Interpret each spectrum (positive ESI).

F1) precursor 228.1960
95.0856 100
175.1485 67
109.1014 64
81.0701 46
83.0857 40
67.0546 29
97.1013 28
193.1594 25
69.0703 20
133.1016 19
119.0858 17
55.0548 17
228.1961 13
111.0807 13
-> Composition C13H26NO2+; not identified further. Likely class: Fatty Acyls. RT = 423 s.
Peak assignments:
  m/z 55.0548 C4H7+
  m/z 67.0546 C5H7+
  m/z 69.0703 C5H9+
  m/z 81.0701 C6H9+
  m/z 83.0857 C6H11+
  m/z 95.0856 C7H11+
  m/z 97.1013 C7H13+
  m/z 109.1014 C8H13+
  m/z 111.0807 C7H11O+
  m/z 119.0858 C9H11+
  m/z 133.1016 C10H13+ (C3H13NO2 lost)
  m/z 175.1485 C13H19+ (2 H2O + NH3 lost)
  m/z 193.1594 C13H21O+ (H2O + NH3 lost)
  m/z 228.1961 C13H26NO2+ precursor

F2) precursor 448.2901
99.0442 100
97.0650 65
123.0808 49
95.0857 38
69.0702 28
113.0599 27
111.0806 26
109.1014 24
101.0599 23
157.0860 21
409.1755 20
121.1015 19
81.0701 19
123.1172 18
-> Ion C22H42NO8+, likely [M+NH4]+ of C22H38O8; structure open. RT = 284 s.
Peak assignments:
  m/z 69.0702 C5H9+
  m/z 81.0701 C6H9+
  m/z 95.0857 C7H11+
  m/z 97.0650 C6H9O+
  m/z 99.0442 C5H7O2+
  m/z 101.0599 C5H9O2+
  m/z 109.1014 C8H13+
  m/z 111.0806 C7H11O+
  m/z 113.0599 C6H9O2+
  m/z 123.1172 C9H15+
  m/z 157.0860 C8H13O3+

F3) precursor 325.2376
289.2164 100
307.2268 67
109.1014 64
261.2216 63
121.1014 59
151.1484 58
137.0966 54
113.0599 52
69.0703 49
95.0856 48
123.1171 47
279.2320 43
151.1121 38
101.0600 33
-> Composition C19H33O4+; not identified further. RT = 304 s.
Peak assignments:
  m/z 69.0703 C5H9+
  m/z 95.0856 C7H11+
  m/z 101.0600 C5H9O2+
  m/z 109.1014 C8H13+
  m/z 113.0599 C6H9O2+
  m/z 123.1171 C9H15+
  m/z 137.0966 C9H13O+
  m/z 151.1121 C10H15O+
  m/z 151.1484 C11H19+
  m/z 261.2216 C18H29O+ (CH2O2 + H2O lost)
  m/z 279.2320 C18H31O2+ (CH2O2 lost)
  m/z 289.2164 C19H29O2+ (2 H2O lost)
  m/z 307.2268 C19H31O3+ (H2O lost)

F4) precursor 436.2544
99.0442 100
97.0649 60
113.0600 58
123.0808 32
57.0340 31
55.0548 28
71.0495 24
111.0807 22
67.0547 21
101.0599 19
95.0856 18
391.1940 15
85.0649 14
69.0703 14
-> Ion C20H38NO9+, likely [M+NH4]+ of C20H34O9; structure open. RT = 279 s.
Peak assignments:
  m/z 55.0548 C4H7+
  m/z 57.0340 C3H5O+
  m/z 67.0547 C5H7+
  m/z 69.0703 C5H9+
  m/z 71.0495 C4H7O+
  m/z 85.0649 C5H9O+
  m/z 95.0856 C7H11+
  m/z 97.0649 C6H9O+
  m/z 99.0442 C5H7O2+
  m/z 101.0599 C5H9O2+
  m/z 111.0807 C7H11O+
  m/z 113.0600 C6H9O2+

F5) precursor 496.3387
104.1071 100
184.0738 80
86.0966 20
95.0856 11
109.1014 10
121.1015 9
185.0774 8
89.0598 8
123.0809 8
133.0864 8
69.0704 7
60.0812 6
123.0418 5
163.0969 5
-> Lipid: LPC 16:0 (C24H50NO7P, [M+H]+). RT = 334 s.
Peak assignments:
  m/z 60.0812 C3H10N+
  m/z 69.0704 C5H9+
  m/z 86.0966 C5H12N+
  m/z 95.0856 C7H11+
  m/z 104.1071 C5H14NO+
  m/z 109.1014 C8H13+
  m/z 163.0969 C7H15O4+
  m/z 184.0738 C5H15NO4P+

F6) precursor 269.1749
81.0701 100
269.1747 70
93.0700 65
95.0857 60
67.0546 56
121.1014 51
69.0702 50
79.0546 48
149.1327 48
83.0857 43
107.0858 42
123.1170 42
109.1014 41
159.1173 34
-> Composition C15H25O4+; not identified further. RT = 307 s.
Peak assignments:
  m/z 67.0546 C5H7+
  m/z 69.0702 C5H9+
  m/z 79.0546 C6H7+
  m/z 81.0701 C6H9+
  m/z 83.0857 C6H11+
  m/z 93.0700 C7H9+
  m/z 95.0857 C7H11+
  m/z 107.0858 C8H11+
  m/z 109.1014 C8H13+
  m/z 123.1170 C9H15+
  m/z 149.1327 C11H17+
  m/z 159.1173 C12H15+
  m/z 269.1747 C15H25O4+ precursor

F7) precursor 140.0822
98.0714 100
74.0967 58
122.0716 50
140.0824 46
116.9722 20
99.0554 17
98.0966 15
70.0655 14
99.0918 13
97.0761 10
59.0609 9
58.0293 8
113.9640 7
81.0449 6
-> Ion C6H10N3O+, likely [M+H]+ of C6H9N3O; structure open. RT = 422 s.
Peak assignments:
  m/z 58.0293 C2H4NO+ (C4H6N2 lost)
  m/z 59.0609 C2H7N2+ (C4H3NO lost)
  m/z 70.0655 C4H8N+ (C2H2N2O lost)
  m/z 81.0449 C4H5N2+ (C2H5NO lost)
  m/z 97.0761 C5H9N2+ (HNCO lost)
  m/z 98.0714 C4H8N3+ (C2H2O lost)
  m/z 99.0554 C4H7N2O+ (C2H3N lost)
  m/z 122.0716 C6H8N3+ (H2O lost)
  m/z 140.0824 C6H10N3O+ precursor

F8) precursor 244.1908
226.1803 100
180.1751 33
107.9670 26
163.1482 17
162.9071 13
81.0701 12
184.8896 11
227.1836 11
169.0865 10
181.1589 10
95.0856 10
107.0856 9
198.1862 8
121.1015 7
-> Ion C13H26NO3+, likely [M+H]+ of C13H25NO3; structure open. Likely class: Fatty Acyls. RT = 393 s.
Peak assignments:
  m/z 81.0701 C6H9+
  m/z 95.0856 C7H11+
  m/z 107.0856 C8H11+
  m/z 163.1482 C12H19+ (CH7NO3 lost)
  m/z 180.1751 C12H22N+ (CH2O2 + H2O lost)
  m/z 181.1589 C12H21O+ (CH5NO2 lost)
  m/z 198.1862 C12H24NO+ (CH2O2 lost)
  m/z 226.1803 C13H24NO2+ (H2O lost)
Chance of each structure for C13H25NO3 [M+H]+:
  13-amino-13-oxotridecanoic acid, NC(=O)CCCCCCCCCCCC(=O)O (in silico): 0.21
  not listed: 0.79

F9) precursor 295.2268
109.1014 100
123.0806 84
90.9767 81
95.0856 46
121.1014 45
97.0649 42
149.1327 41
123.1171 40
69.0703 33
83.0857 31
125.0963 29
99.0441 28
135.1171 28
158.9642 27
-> Composition C18H31O3+; not identified further. RT = 286 s.
Peak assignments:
  m/z 69.0703 C5H9+
  m/z 83.0857 C6H11+
  m/z 95.0856 C7H11+
  m/z 97.0649 C6H9O+
  m/z 99.0441 C5H7O2+
  m/z 109.1014 C8H13+
  m/z 123.1171 C9H15+
  m/z 125.0963 C8H13O+
  m/z 135.1171 C10H15+
  m/z 149.1327 C11H17+

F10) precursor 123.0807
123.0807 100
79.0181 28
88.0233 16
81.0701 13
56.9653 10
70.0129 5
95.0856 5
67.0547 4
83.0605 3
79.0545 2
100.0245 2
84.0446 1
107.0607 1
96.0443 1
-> Ion C8H11O+, likely [M+H]+ of C8H10O; structure open. RT = 286 s.
Peak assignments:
  m/z 67.0547 C5H7+ (C3H4O lost)
  m/z 79.0181 C5H3O+ (C3H8 lost)
  m/z 79.0545 C6H7+ (C2H4O lost)
  m/z 81.0701 C6H9+ (C2H2O lost)
  m/z 95.0856 C7H11+ (CO lost)

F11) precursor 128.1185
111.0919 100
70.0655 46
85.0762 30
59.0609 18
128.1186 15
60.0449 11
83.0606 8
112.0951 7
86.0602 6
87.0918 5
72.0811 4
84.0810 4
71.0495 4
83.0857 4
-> Composition C6H14N3+; not identified further. RT = 417 s.
Peak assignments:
  m/z 59.0609 C2H7N2+ (C4H7N lost)
  m/z 70.0655 C4H8N+ (C2H6N2 lost)
  m/z 72.0811 C4H10N+ (C2H4N2 lost)
  m/z 83.0606 C4H7N2+ (C2H7N lost)
  m/z 84.0810 C5H10N+ (CH4N2 lost)
  m/z 85.0762 C4H9N2+ (C2H5N lost)
  m/z 87.0918 C4H11N2+ (C2H3N lost)
  m/z 111.0919 C6H11N2+ (NH3 lost)
  m/z 128.1186 C6H14N3+ precursor
Chance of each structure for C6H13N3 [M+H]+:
  2-(2-methyl-4,5-dihydroimidazol-1-yl)ethanamine, CC1=NCCN1CCN: 0.10
  not listed: 0.90

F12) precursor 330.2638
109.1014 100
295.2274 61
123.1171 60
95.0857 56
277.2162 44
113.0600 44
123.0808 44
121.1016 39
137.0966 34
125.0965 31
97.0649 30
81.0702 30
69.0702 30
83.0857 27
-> Composition C18H36NO4+; not identified further. RT = 281 s.
Peak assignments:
  m/z 69.0702 C5H9+
  m/z 81.0702 C6H9+
  m/z 83.0857 C6H11+
  m/z 95.0857 C7H11+
  m/z 97.0649 C6H9O+
  m/z 109.1014 C8H13+
  m/z 113.0600 C6H9O2+
  m/z 123.1171 C9H15+
  m/z 125.0965 C8H13O+
  m/z 137.0966 C9H13O+
  m/z 277.2162 C18H29O2+ (2 H2O + NH3 lost)
  m/z 295.2274 C18H31O3+ (H2O + NH3 lost)

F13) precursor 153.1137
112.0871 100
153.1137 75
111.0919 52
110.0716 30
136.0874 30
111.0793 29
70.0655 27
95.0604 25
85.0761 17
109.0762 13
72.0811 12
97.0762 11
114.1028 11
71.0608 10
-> Composition C7H13N4+; not identified further. RT = 422 s.
Peak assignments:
  m/z 70.0655 C4H8N+ (C3H5N3 lost)
  m/z 71.0608 C3H7N2+ (C4H6N2 lost)
  m/z 72.0811 C4H10N+ (C3H3N3 lost)
  m/z 85.0761 C4H9N2+ (C3H4N2 lost)
  m/z 95.0604 C5H7N2+ (C2H6N2 lost)
  m/z 97.0762 C5H9N2+ (C2H4N2 lost)
  m/z 109.0762 C6H9N2+ (CH4N2 lost)
  m/z 110.0716 C5H8N3+ (C2H5N lost)
  m/z 111.0919 C6H11N2+ (CH2N2 lost)
  m/z 112.0871 C5H10N3+ (C2H3N lost)
  m/z 114.1028 C5H12N3+ (C2HN lost)
  m/z 136.0874 C7H10N3+ (NH3 lost)
  m/z 153.1137 C7H13N4+ precursor

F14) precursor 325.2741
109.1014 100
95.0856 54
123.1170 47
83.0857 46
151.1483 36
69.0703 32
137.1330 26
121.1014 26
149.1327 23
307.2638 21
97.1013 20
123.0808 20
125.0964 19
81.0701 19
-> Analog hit: FA 18:1;O2 | [M+H-H2O]+ | delta +28.0313 | +C2H4. That gives C20H37O3+. The scaffold is a hypothesis. RT = 346 s.
Peak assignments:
  m/z 69.0703 C5H9+
  m/z 81.0701 C6H9+
  m/z 83.0857 C6H11+
  m/z 95.0856 C7H11+
  m/z 97.1013 C7H13+
  m/z 109.1014 C8H13+
  m/z 123.1170 C9H15+
  m/z 125.0964 C8H13O+
  m/z 137.1330 C10H17+
  m/z 149.1327 C11H17+
  m/z 151.1483 C11H19+
  m/z 307.2638 C20H35O2+ (H2O lost)

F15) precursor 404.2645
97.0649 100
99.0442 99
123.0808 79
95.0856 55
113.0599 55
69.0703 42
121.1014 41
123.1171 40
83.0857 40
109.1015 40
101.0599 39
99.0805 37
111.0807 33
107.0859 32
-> Ion C20H38NO7+, likely [M+NH4]+ of C20H34O7; structure open. RT = 278 s.
Peak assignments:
  m/z 69.0703 C5H9+
  m/z 83.0857 C6H11+
  m/z 95.0856 C7H11+
  m/z 97.0649 C6H9O+
  m/z 99.0442 C5H7O2+
  m/z 99.0805 C6H11O+
  m/z 101.0599 C5H9O2+
  m/z 107.0859 C8H11+
  m/z 109.1015 C8H13+
  m/z 111.0807 C7H11O+
  m/z 113.0599 C6H9O2+
  m/z 123.1171 C9H15+

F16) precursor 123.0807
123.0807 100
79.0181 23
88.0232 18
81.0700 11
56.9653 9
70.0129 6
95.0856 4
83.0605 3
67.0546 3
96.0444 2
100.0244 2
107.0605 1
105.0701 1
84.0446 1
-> Ion C8H11O+, likely [M+H]+ of C8H10O; structure open. RT = 276 s.
Peak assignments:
  m/z 67.0546 C5H7+ (C3H4O lost)
  m/z 79.0181 C5H3O+ (C3H8 lost)
  m/z 81.0700 C6H9+ (C2H2O lost)
  m/z 95.0856 C7H11+ (CO lost)
  m/z 105.0701 C8H9+ (H2O lost)

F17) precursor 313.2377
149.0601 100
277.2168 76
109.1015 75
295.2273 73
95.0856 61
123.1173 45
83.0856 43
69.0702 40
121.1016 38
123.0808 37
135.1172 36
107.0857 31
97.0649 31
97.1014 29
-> Composition C18H33O4+; not identified further. RT = 301 s.
Peak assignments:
  m/z 69.0702 C5H9+
  m/z 83.0856 C6H11+
  m/z 95.0856 C7H11+
  m/z 97.0649 C6H9O+
  m/z 97.1014 C7H13+
  m/z 107.0857 C8H11+
  m/z 109.1015 C8H13+
  m/z 123.1173 C9H15+
  m/z 135.1172 C10H15+
  m/z 149.0601 C9H9O2+
  m/z 277.2168 C18H29O2+ (2 H2O lost)
  m/z 295.2273 C18H31O3+ (H2O lost)

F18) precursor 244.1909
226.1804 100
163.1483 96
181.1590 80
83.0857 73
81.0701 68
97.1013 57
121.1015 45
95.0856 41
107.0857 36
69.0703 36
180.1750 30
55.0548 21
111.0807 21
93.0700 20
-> Composition C13H26NO3+; not identified further. Likely class: Fatty Acyls. RT = 420 s.
Peak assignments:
  m/z 55.0548 C4H7+
  m/z 69.0703 C5H9+
  m/z 81.0701 C6H9+
  m/z 83.0857 C6H11+
  m/z 93.0700 C7H9+
  m/z 95.0856 C7H11+
  m/z 97.1013 C7H13+
  m/z 107.0857 C8H11+
  m/z 111.0807 C7H11O+
  m/z 163.1483 C12H19+ (CH7NO3 lost)
  m/z 180.1750 C12H22N+ (CH2O2 + H2O lost)
  m/z 181.1590 C12H21O+ (CH5NO2 lost)
  m/z 226.1804 C13H24NO2+ (H2O lost)

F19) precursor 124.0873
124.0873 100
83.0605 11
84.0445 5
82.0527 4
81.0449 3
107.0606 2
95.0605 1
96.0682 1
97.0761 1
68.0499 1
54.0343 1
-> Composition C6H10N3+; not identified further. RT = 412 s.
Peak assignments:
  m/z 54.0343 C3H4N+ (C3H6N2 lost)
  m/z 68.0499 C4H6N+ (C2H4N2 lost)
  m/z 81.0449 C4H5N2+ (C2H5N lost)
  m/z 83.0605 C4H7N2+ (C2H3N lost)
  m/z 95.0605 C5H7N2+ (CH3N lost)
  m/z 97.0761 C5H9N2+ (HCN lost)
  m/z 107.0606 C6H7N2+ (NH3 lost)
  m/z 124.0873 C6H10N3+ precursor

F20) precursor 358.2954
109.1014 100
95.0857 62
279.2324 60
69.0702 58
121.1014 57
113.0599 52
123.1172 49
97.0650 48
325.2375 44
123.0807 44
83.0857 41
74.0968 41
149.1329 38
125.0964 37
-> Composition C20H40NO4+; not identified further. RT = 286 s.
Peak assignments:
  m/z 69.0702 C5H9+
  m/z 83.0857 C6H11+
  m/z 95.0857 C7H11+
  m/z 97.0650 C6H9O+
  m/z 109.1014 C8H13+
  m/z 113.0599 C6H9O2+
  m/z 123.1172 C9H15+
  m/z 125.0964 C8H13O+
  m/z 149.1329 C11H17+
  m/z 279.2324 C18H31O2+ (C2H9NO2 lost)

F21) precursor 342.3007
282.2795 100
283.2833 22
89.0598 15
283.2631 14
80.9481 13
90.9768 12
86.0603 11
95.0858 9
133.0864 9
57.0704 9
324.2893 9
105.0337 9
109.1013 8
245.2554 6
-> Ion C20H40NO3+, likely [M+H]+ of C20H39NO3; structure open. RT = 381 s.
Peak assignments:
  m/z 57.0704 C4H9+
  m/z 86.0603 C4H8NO+
  m/z 95.0858 C7H11+
  m/z 105.0337 C7H5O+
  m/z 109.1013 C8H13+
  m/z 282.2795 C18H36NO+ (C2H4O2 lost)
  m/z 283.2631 C18H35O2+ (C2H5NO lost)
  m/z 324.2893 C20H38NO2+ (H2O lost)

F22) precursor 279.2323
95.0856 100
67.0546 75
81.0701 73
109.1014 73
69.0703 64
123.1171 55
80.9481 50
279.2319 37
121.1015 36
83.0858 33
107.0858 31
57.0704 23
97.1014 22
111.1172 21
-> Composition C18H31O2+; not identified further. RT = 331 s.
Peak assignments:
  m/z 57.0704 C4H9+
  m/z 67.0546 C5H7+
  m/z 69.0703 C5H9+
  m/z 81.0701 C6H9+
  m/z 83.0858 C6H11+
  m/z 95.0856 C7H11+
  m/z 97.1014 C7H13+
  m/z 107.0858 C8H11+
  m/z 109.1014 C8H13+
  m/z 111.1172 C8H15+
  m/z 123.1171 C9H15+
  m/z 279.2319 C18H31O2+ precursor

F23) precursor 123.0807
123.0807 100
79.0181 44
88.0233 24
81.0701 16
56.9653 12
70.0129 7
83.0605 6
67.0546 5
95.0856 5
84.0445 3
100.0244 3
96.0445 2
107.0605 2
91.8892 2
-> Ion C8H11O+, likely [M+H]+ of C8H10O; structure open. RT = 297 s.
Peak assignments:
  m/z 67.0546 C5H7+ (C3H4O lost)
  m/z 79.0181 C5H3O+ (C3H8 lost)
  m/z 81.0701 C6H9+ (C2H2O lost)
  m/z 95.0856 C7H11+ (CO lost)

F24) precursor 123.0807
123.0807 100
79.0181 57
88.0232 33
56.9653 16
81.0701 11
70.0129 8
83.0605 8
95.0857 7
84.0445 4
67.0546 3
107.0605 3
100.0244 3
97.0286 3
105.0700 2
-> Ion C8H11O+, likely [M+H]+ of C8H10O; structure open. RT = 308 s.
Peak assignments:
  m/z 67.0546 C5H7+ (C3H4O lost)
  m/z 79.0181 C5H3O+ (C3H8 lost)
  m/z 81.0701 C6H9+ (C2H2O lost)
  m/z 95.0857 C7H11+ (CO lost)

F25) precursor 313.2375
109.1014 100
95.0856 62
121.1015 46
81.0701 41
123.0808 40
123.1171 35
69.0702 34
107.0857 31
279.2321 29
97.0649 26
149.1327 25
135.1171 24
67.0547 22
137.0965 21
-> Level 3: related to FA 18:2;O, with +O (+15.9949 Da). Likely C18H32O4, observed as [M+H]+. The formula is firmer than the structure. RT = 274 s.
Peak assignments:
  m/z 67.0547 C5H7+
  m/z 69.0702 C5H9+
  m/z 81.0701 C6H9+
  m/z 95.0856 C7H11+
  m/z 97.0649 C6H9O+
  m/z 107.0857 C8H11+
  m/z 109.1014 C8H13+
  m/z 123.1171 C9H15+
  m/z 135.1171 C10H15+
  m/z 137.0965 C9H13O+
  m/z 149.1327 C11H17+

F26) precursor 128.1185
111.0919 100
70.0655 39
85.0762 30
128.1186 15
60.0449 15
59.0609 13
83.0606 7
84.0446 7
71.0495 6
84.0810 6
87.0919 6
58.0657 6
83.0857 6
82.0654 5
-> Composition C6H14N3+; not identified further. RT = 405 s.
Peak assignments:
  m/z 58.0657 C3H8N+ (C3H6N2 lost)
  m/z 59.0609 C2H7N2+ (C4H7N lost)
  m/z 70.0655 C4H8N+ (C2H6N2 lost)
  m/z 82.0654 C5H8N+ (CH6N2 lost)
  m/z 83.0606 C4H7N2+ (C2H7N lost)
  m/z 84.0810 C5H10N+ (CH4N2 lost)
  m/z 85.0762 C4H9N2+ (C2H5N lost)
  m/z 87.0919 C4H11N2+ (C2H3N lost)
  m/z 111.0919 C6H11N2+ (NH3 lost)
  m/z 128.1186 C6H14N3+ precursor
Chance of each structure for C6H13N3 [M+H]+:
  2-(2-methyl-4,5-dihydroimidazol-1-yl)ethanamine, CC1=NCCN1CCN: 0.10
  not listed: 0.90

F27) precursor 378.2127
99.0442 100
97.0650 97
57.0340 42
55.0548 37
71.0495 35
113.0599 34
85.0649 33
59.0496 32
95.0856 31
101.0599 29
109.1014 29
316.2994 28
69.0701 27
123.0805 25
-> Composition C17H32NO8+; not identified further. RT = 298 s.
Peak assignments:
  m/z 55.0548 C4H7+
  m/z 57.0340 C3H5O+
  m/z 59.0496 C3H7O+
  m/z 69.0701 C5H9+
  m/z 71.0495 C4H7O+
  m/z 85.0649 C5H9O+
  m/z 95.0856 C7H11+
  m/z 97.0650 C6H9O+
  m/z 99.0442 C5H7O2+
  m/z 101.0599 C5H9O2+
  m/z 109.1014 C8H13+
  m/z 113.0599 C6H9O2+
Chance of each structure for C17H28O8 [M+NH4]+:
  C(OCC(COCC1CO1)(COCC1CO1)COCC1CO1)C1CO1: 0.23
  not listed: 0.77

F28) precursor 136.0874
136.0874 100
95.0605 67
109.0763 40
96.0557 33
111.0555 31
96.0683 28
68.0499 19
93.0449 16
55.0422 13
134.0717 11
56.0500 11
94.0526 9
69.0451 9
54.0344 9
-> Composition C7H10N3+; not identified further. RT = 428 s.
Peak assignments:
  m/z 54.0344 C3H4N+ (C4H6N2 lost)
  m/z 56.0500 C3H6N+ (C4H4N2 lost)
  m/z 68.0499 C4H6N+ (C3H4N2 lost)
  m/z 69.0451 C3H5N2+ (C4H5N lost)
  m/z 93.0449 C5H5N2+ (C2H5N lost)
  m/z 94.0526 C5H6N2+•
  m/z 95.0605 C5H7N2+ (C2H3N lost)
  m/z 96.0557 C4H6N3+ (C3H4 lost)
  m/z 109.0763 C6H9N2+ (HCN lost)
  m/z 136.0874 C7H10N3+ precursor

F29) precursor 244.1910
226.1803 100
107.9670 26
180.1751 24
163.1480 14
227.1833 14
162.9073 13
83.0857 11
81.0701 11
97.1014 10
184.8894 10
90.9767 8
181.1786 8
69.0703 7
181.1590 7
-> Ion C13H26NO3+, likely [M+H]+ of C13H25NO3; structure open. Likely class: Fatty Acyls. RT = 409 s.
Peak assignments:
  m/z 69.0703 C5H9+
  m/z 81.0701 C6H9+
  m/z 83.0857 C6H11+
  m/z 97.1014 C7H13+
  m/z 163.1480 C12H19+ (CH7NO3 lost)
  m/z 180.1751 C12H22N+ (CH2O2 + H2O lost)
  m/z 181.1590 C12H21O+ (CH5NO2 lost)
  m/z 226.1803 C13H24NO2+ (H2O lost)
Chance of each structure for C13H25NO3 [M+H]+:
  13-amino-13-oxotridecanoic acid, NC(=O)CCCCCCCCCCCC(=O)O (in silico): 0.13
  N-Undecanoylglycine, CCCCCCCCCCC(=O)NCC(=O)O: 0.05
  not listed: 0.82

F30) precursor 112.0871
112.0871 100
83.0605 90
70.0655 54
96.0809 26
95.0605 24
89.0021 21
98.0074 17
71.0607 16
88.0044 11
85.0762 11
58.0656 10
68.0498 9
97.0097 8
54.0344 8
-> Ion C5H10N3+, likely [M+H]+ of C5H9N3; structure open. RT = 421 s.
Peak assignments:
  m/z 54.0344 C3H4N+ (C2H6N2 lost)
  m/z 58.0656 C3H8N+ (C2H2N2 lost)
  m/z 68.0498 C4H6N+ (CH4N2 lost)
  m/z 70.0655 C4H8N+ (CH2N2 lost)
  m/z 71.0607 C3H7N2+ (C2H3N lost)
  m/z 83.0605 C4H7N2+ (CH3N lost)
  m/z 85.0762 C4H9N2+ (HCN lost)
  m/z 95.0605 C5H7N2+ (NH3 lost)
  m/z 112.0871 C5H10N3+ precursor

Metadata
Species: Mus musculus
Acquired on: Q Exactive
Study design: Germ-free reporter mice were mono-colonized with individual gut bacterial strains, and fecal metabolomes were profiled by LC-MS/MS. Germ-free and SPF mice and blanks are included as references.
This injection: material: feces; treatment: mono-colonized with Paraprevotella clara
Dataset: Mono-Colonized GF Reporter Mice
Keywords: Germ-free, Mouse
